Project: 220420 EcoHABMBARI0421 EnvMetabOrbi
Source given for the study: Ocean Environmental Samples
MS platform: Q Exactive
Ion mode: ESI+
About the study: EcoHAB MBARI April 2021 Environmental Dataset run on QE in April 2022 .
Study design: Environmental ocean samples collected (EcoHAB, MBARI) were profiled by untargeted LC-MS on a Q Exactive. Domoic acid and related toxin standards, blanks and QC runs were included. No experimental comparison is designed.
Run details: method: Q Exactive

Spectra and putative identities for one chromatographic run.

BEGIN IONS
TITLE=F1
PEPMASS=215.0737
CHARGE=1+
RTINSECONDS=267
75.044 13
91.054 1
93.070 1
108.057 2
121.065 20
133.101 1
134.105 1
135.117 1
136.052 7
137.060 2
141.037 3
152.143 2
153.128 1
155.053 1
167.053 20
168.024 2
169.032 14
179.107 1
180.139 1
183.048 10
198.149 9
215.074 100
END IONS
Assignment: C10H15O3S+; most likely C10H14O3S as [M+H]+. No structure assigned. (p = 0.96).
Assigned peaks: 215.074 C10H15O3S+ precursor | 183.048 C9H11O2S+ loss of CH4O | 169.032 C8H9O2S+ loss of C2H6O | 167.053 C9H11OS+ loss of CH4O2 | 155.053 C8H11OS+ loss of C2H4O2 | 141.037 C7H9OS+ loss of C3H6O2 | 137.060 C8H9O2+ loss of C2H6OS | 136.052 C8H8O2+• | 135.117 C10H15+ loss of SO3 | 133.101 C10H13+ loss of H2O3S | 121.065 C8H9O+ loss of C2H6O2S | 93.070 C7H9+ | 91.054 C7H7+ | 75.044 C3H7O2+
Ranked candidates for C10H14O3S [M+H]+: COC(OC)c1ccc(S(C)=O)cc1 (in silico) (0.14) | not listed (0.86)

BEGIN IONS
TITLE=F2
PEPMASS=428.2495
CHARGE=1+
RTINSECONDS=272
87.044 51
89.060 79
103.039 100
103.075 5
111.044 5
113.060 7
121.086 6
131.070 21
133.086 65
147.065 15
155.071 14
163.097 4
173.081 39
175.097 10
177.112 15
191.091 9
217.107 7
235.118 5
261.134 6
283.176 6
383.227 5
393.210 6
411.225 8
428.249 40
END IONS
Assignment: C18H38NO10+; most likely C18H34O10 as [M+NH4]+. No structure assigned. (p = 0.87).
Assigned peaks: 428.249 C18H38NO10+ precursor | 383.227 C17H35O9+ loss of CH3NO | 283.176 C12H27O7+ | 235.118 C10H19O6+ | 217.107 C10H17O5+ | 191.091 C8H15O5+ | 177.112 C8H17O4+ | 175.097 C8H15O4+ | 173.081 C8H13O4+ | 163.097 C7H15O4+ | 155.071 C8H11O3+ | 147.065 C6H11O4+ | 133.086 C6H13O3+ | 131.070 C6H11O3+ | 121.086 C5H13O3+ | 113.060 C6H9O2+ | 111.044 C6H7O2+ | 103.075 C5H11O2+ | 103.039 C4H7O3+ | 89.060 C4H9O2+ | 87.044 C4H7O2+
Ranked candidates for C18H34O10 [M+NH4]+: O=C1COCCOCCOCCOCCOCCOCCOCCOCCO1 (in silico) (0.19) | not listed (0.81)

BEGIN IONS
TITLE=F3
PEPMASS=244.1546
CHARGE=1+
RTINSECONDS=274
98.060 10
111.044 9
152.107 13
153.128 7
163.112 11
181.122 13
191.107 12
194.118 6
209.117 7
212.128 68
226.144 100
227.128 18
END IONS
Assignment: The ion is C12H22NO4+. (p = 1.00).
Assigned peaks: 227.128 C12H19O4+ loss of NH3 | 226.144 C12H20NO3+ loss of H2O | 212.128 C11H18NO3+ loss of CH4O | 209.117 C12H17O3+ loss of H2O + NH3 | 194.118 C11H16NO2+ loss of CH6O2 | 191.107 C12H15O2+ loss of 2 H2O + NH3 | 181.122 C11H17O2+ loss of CH5NO2 | 163.112 C11H15O+ loss of CH7NO3 | 153.128 C10H17O+ loss of C2H5NO3 | 152.107 C9H14NO+ loss of C3H8O3 | 111.044 C6H7O2+ | 98.060 C5H8NO+

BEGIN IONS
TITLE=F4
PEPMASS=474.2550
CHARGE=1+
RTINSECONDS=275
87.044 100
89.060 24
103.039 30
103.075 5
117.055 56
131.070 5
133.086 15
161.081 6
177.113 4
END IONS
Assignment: C19H40NO12+; most likely C19H36O12 as [M+NH4]+. No structure assigned. Likely class: Carboxylic acids and derivatives. (p = 0.94).
Assigned peaks: 177.113 C8H17O4+ | 161.081 C7H13O4+ | 133.086 C6H13O3+ | 131.070 C6H11O3+ | 117.055 C5H9O3+ | 103.075 C5H11O2+ | 103.039 C4H7O3+ | 89.060 C4H9O2+ | 87.044 C4H7O2+
Ranked candidates for C19H36O12 [M+NH4]+: COC(=O)COCCOCCOCCOCCOCCOCCOCCOCC(=O)O (0.46) | not listed (0.54)

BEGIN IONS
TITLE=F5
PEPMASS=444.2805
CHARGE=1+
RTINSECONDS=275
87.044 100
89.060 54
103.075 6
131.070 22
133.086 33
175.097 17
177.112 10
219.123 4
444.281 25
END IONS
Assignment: C19H42NO10+; most likely C19H38O10 as [M+NH4]+. No structure assigned. (p = 0.92).
Assigned peaks: 444.281 C19H42NO10+ precursor | 219.123 C10H19O5+ | 177.112 C8H17O4+ | 175.097 C8H15O4+ | 133.086 C6H13O3+ | 131.070 C6H11O3+ | 103.075 C5H11O2+ | 89.060 C4H9O2+ | 87.044 C4H7O2+
Ranked candidates for C19H38O10 [M+NH4]+: COCCOCCOCCOCCOCCOCCOCCOCCC(=O)OC (0.14) | OCCOCCOCCOCCOCCOCCOCCOCCOCC1CO1 (0.05) | not listed (0.81)

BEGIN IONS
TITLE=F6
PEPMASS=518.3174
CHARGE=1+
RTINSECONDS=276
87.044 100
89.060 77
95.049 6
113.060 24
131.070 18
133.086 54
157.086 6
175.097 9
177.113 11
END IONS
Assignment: C22H48NO12+; most likely C22H44O12 as [M+NH4]+. No structure assigned. Likely class: Carboxylic acids and derivatives. (p = 0.96).
Assigned peaks: 177.113 C8H17O4+ | 175.097 C8H15O4+ | 157.086 C8H13O3+ | 133.086 C6H13O3+ | 131.070 C6H11O3+ | 113.060 C6H9O2+ | 95.049 C6H7O+ | 89.060 C4H9O2+ | 87.044 C4H7O2+
Ranked candidates for C22H44O12 [M+NH4]+: CC(=O)OCCOCCOCCOCCOCCOCCOCCOCCOCCOCCO (in silico) (0.21) | COC(=O)CCOCCOCCOCCOCCOCCOCCOCCOCCOCCO (0.03) | not listed (0.76)

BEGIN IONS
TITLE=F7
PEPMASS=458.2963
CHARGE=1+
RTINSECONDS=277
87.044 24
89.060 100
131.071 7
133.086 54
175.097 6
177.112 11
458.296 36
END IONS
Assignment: C20H44NO10+; most likely C20H40O10 as [M+NH4]+. No structure assigned. (p = 0.92).
Assigned peaks: 458.296 C20H44NO10+ precursor | 177.112 C8H17O4+ | 175.097 C8H15O4+ | 133.086 C6H13O3+ | 131.071 C6H11O3+ | 89.060 C4H9O2+ | 87.044 C4H7O2+
Ranked candidates: 1,4,7,10,13,16,19,22,25,28-decaoxacyclotriacontane, C1COCCOCCOCCOCCOCCOCCOCCOCCOCCO1 as [M+NH4]+ (0.15) | NCCOCCOCCOCCOCCOCCOCCOCCOCCOCCO as [M+H]+ (0.11) | C=COCCOCCOCCOCCOCCOCCOCCOCCOCCO as [M+NH4]+ (in silico) (0.08) | not listed (0.66)

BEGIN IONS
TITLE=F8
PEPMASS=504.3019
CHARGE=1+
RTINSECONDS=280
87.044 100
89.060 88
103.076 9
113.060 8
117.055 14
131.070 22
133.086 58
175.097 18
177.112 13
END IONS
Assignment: C21H46NO12+; most likely C21H42O12 as [M+NH4]+. No structure assigned. (p = 0.91).
Assigned peaks: 177.112 C8H17O4+ | 175.097 C8H15O4+ | 133.086 C6H13O3+ | 131.070 C6H11O3+ | 117.055 C5H9O3+ | 113.060 C6H9O2+ | 103.076 C5H11O2+ | 89.060 C4H9O2+ | 87.044 C4H7O2+
Ranked candidates for C21H42O12 [M+NH4]+: O=C(O)CCOCCOCCOCCOCCOCCOCCOCCOCCOCCO (0.13) | COC(=O)COCCOCCOCCOCCOCCOCCOCCOCCOCCO (0.12) | not listed (0.75)

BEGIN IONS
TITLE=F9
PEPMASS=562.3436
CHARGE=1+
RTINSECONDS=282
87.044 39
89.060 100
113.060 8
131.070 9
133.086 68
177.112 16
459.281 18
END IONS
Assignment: C24H52NO13+; most likely C24H48O13 as [M+NH4]+. No structure assigned. (p = 0.93).
Assigned peaks: 459.281 C20H43O11+ | 177.112 C8H17O4+ | 133.086 C6H13O3+ | 131.070 C6H11O3+ | 113.060 C6H9O2+ | 89.060 C4H9O2+ | 87.044 C4H7O2+
Ranked candidates for C24H48O13 [M+NH4]+: COC(=O)CCOCCOCCOCCOCCOCCOCCOCCOCCOCCOCCO (0.40) | O=C(O)CCCOCCOCCOCCOCCOCCOCCOCCOCCOCCOCCO (in silico) (0.04) | not listed (0.56)

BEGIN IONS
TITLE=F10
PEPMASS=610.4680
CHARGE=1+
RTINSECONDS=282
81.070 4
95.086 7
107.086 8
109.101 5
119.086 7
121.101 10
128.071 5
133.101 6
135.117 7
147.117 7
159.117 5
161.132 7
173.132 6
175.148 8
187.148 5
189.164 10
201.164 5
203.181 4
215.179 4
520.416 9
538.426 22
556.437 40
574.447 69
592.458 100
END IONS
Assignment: C35H64NO7+; most likely C35H63NO7 as [M+H]+. No structure assigned. (p = 0.97).
Assigned peaks: 592.458 C35H62NO6+ loss of H2O | 574.447 C35H60NO5+ loss of 2 H2O | 556.437 C35H58NO4+ loss of 3 H2O | 538.426 C35H56NO3+ loss of H8O4 | 520.416 C35H54NO2+ loss of H10O5 | 215.179 C16H23+ | 203.181 C15H23+ | 201.164 C15H21+ | 189.164 C14H21+ | 187.148 C14H19+ | 175.148 C13H19+ | 173.132 C13H17+ | 161.132 C12H17+ | 159.117 C12H15+ | 147.117 C11H15+ | 135.117 C10H15+ | 133.101 C10H13+ | 128.071 C6H10NO2+ | 121.101 C9H13+ | 119.086 C9H11+ | 109.101 C8H13+ | 107.086 C8H11+ | 95.086 C7H11+ | 81.070 C6H9+

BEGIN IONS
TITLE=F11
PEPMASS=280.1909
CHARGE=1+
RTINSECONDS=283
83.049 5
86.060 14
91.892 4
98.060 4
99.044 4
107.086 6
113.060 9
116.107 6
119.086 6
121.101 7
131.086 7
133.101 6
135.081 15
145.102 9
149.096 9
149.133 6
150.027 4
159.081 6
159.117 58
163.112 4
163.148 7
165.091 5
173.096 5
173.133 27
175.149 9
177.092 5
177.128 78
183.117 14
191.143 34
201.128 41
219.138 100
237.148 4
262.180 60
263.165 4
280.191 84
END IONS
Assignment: The ion is C16H26NO3+. (p = 1.00).
Assigned peaks: 280.191 C16H26NO3+ precursor | 262.180 C16H24NO2+ loss of H2O | 237.148 C14H21O3+ loss of C2H5N | 219.138 C14H19O2+ loss of C2H7NO | 201.128 C14H17O+ loss of C2H9NO2 | 191.143 C13H19O+ loss of C3H7NO2 | 183.117 C14H15+ loss of C2H11NO3 | 177.128 C12H17O+ | 177.092 C11H13O2+ | 175.149 C13H19+ | 173.133 C13H17+ | 165.091 C10H13O2+ | 163.148 C12H19+ | 163.112 C11H15O+ | 159.117 C12H15+ | 149.133 C11H17+ | 149.096 C10H13O+ | 145.102 C11H13+ | 135.081 C9H11O+ | 133.101 C10H13+ | 131.086 C10H11+ | 121.101 C9H13+ | 119.086 C9H11+ | 116.107 C6H14NO+ | 113.060 C6H9O2+ | 107.086 C8H11+ | 99.044 C5H7O2+ | 98.060 C5H8NO+ | 86.060 C4H8NO+ | 83.049 C5H7O+

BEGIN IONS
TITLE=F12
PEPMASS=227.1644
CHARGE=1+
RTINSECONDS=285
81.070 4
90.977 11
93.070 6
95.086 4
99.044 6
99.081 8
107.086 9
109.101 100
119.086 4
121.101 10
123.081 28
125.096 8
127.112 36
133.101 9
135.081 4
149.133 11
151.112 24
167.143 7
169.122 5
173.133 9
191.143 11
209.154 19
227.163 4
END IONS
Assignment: C13H23O3+; most likely C13H22O3 as [M+H]+. No structure assigned. (p = 0.90).
Assigned peaks: 227.163 C13H23O3+ precursor | 209.154 C13H21O2+ loss of H2O | 191.143 C13H19O+ loss of 2 H2O | 173.133 C13H17+ loss of 3 H2O | 169.122 C10H17O2+ loss of C3H6O | 167.143 C11H19O+ loss of C2H4O2 | 151.112 C10H15O+ loss of C3H8O2 | 149.133 C11H17+ loss of C2H6O3 | 133.101 C10H13+ loss of C3H10O3 | 127.112 C8H15O+ | 125.096 C8H13O+ | 123.081 C8H11O+ | 121.101 C9H13+ | 119.086 C9H11+ | 109.101 C8H13+ | 107.086 C8H11+ | 99.081 C6H11O+ | 99.044 C5H7O2+ | 95.086 C7H11+ | 93.070 C7H9+ | 81.070 C6H9+
Ranked candidates for C13H22O3 [M+H]+: 6,6-dimethyl-2,5,10-undecanetrione, CC(=O)CCCC(C)(C)C(=O)CCC(C)=O (0.19) | not listed (0.81)

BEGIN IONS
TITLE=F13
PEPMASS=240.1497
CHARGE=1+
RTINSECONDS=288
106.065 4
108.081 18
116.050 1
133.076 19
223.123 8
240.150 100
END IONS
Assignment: C15H17N3, seen as [M+H]+. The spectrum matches Ditolylguanidine, c1(C)ccccc1NC(=N)Nc1ccccc1C (MSI level 2).
Assigned peaks: 240.150 C15H18N3+ precursor | 223.123 C15H15N2+ loss of NH3 | 133.076 C8H9N2+ | 116.050 C8H6N+ | 108.081 C7H10N+ | 106.065 C7H8N+

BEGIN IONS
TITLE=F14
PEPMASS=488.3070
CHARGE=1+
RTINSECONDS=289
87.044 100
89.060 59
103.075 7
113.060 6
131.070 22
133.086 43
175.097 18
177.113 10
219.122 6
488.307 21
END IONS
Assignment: C21H46NO11+; most likely C21H42O11 as [M+NH4]+. No structure assigned. (p = 0.97).
Assigned peaks: 488.307 C21H46NO11+ precursor | 219.122 C10H19O5+ | 177.113 C8H17O4+ | 175.097 C8H15O4+ | 133.086 C6H13O3+ | 131.070 C6H11O3+ | 113.060 C6H9O2+ | 103.075 C5H11O2+ | 89.060 C4H9O2+ | 87.044 C4H7O2+
Ranked candidates: OCCOCCOCCOCCOCCOCCOCCOCCOCCOCC1CO1 as [M+NH4]+ (0.12) | COCCOCCOCCOCCOCCOCCOCCOCCOCCC(=O)OC as [M+NH4]+ (0.09) | NCOCCOCCOCCOCCOCCOCCOCCOCCOCCOCCO as [M+H]+ (0.05) | not listed (0.74)

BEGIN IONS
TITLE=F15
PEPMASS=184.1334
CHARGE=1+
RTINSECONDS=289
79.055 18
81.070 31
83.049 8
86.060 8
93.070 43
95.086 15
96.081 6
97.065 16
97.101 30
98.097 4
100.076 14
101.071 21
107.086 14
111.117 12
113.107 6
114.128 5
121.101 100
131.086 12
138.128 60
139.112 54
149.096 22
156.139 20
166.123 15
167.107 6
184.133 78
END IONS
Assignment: Level 3: related to the [M+H-H2O]+ ion of Sebacic acid, O=C(O)CCCCCCCCC(=O)O, with +HN -O (-0.9840 Da). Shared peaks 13, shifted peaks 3. That gives C10H18NO2+. Treat the relationship as a lead only.
Assigned peaks: 184.133 C10H18NO2+ precursor | 167.107 C10H15O2+ loss of NH3 | 166.123 C10H16NO+ loss of H2O | 156.139 C9H18NO+ loss of CO | 149.096 C10H13O+ loss of H2O + NH3 | 139.112 C9H15O+ loss of CH3NO | 138.128 C9H16N+ loss of CH2O2 | 131.086 C10H11+ loss of 2 H2O + NH3 | 121.101 C9H13+ loss of CH5NO2 | 111.117 C8H15+ loss of C2H3NO2 | 107.086 C8H11+ loss of C2H7NO2 | 98.097 C6H12N+ loss of C4H6O2 | 97.101 C7H13+ loss of C3H5NO2 | 97.065 C6H9O+ loss of C4H9NO | 96.081 C6H10N+ loss of C4H8O2 | 95.086 C7H11+ loss of C3H7NO2 | 93.070 C7H9+ loss of C3H9NO2 | 83.049 C5H7O+ | 81.070 C6H9+ | 79.055 C6H7+

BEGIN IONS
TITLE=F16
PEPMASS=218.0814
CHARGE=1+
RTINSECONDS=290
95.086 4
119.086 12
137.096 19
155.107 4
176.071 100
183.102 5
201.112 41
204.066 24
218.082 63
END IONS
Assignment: C12H12NO3+; most likely C12H11NO3 as [M+H]+. No structure assigned. (p = 0.97).
Assigned peaks: 218.082 C12H12NO3+ precursor | 204.066 C11H10NO3+ loss of CH2 | 176.071 C10H10NO2+ loss of C2H2O | 119.086 C9H11+ loss of C3HNO3
Ranked candidates for C12H11NO3 [M+H]+: methyl 4-methoxyquinoline-2-carboxylate, COC(=O)c1cc(OC)c2ccccc2n1 (0.29) | not listed (0.71)

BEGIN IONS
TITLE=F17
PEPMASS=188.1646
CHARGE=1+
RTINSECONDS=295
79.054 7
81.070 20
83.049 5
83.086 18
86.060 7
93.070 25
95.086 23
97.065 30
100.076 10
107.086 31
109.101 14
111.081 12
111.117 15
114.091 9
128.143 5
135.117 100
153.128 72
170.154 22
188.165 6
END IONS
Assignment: The ion is C10H22NO2+. (p = 1.00).
Assigned peaks: 188.165 C10H22NO2+ precursor | 170.154 C10H20NO+ loss of H2O | 153.128 C10H17O+ loss of H2O + NH3 | 135.117 C10H15+ loss of 2 H2O + NH3 | 128.143 C8H18N+ loss of C2H4O2 | 114.091 C6H12NO+ loss of C4H10O | 111.117 C8H15+ loss of C2H7NO2 | 111.081 C7H11O+ loss of C3H11NO | 109.101 C8H13+ loss of C2H9NO2 | 107.086 C8H11+ loss of C2H11NO2 | 100.076 C5H10NO+ loss of C5H12O | 97.065 C6H9O+ loss of C4H13NO | 95.086 C7H11+ loss of C3H11NO2 | 93.070 C7H9+ loss of C3H13NO2 | 86.060 C4H8NO+ | 83.086 C6H11+ | 83.049 C5H7O+ | 81.070 C6H9+ | 79.054 C6H7+

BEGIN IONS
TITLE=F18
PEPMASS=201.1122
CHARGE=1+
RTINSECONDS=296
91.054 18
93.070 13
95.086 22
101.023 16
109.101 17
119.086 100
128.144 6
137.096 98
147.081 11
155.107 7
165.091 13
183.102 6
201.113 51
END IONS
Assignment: The ion is C10H17O4+. (p = 1.00).
Assigned peaks: 201.113 C10H17O4+ precursor | 183.102 C10H15O3+ loss of H2O | 165.091 C10H13O2+ loss of 2 H2O | 155.107 C9H15O2+ loss of CH2O2 | 147.081 C10H11O+ loss of 3 H2O | 137.096 C9H13O+ loss of CH2O2 + H2O | 119.086 C9H11+ loss of CH6O4 | 109.101 C8H13+ loss of C2H4O4 | 101.023 C4H5O3+ | 95.086 C7H11+ | 93.070 C7H9+ | 91.054 C7H7+
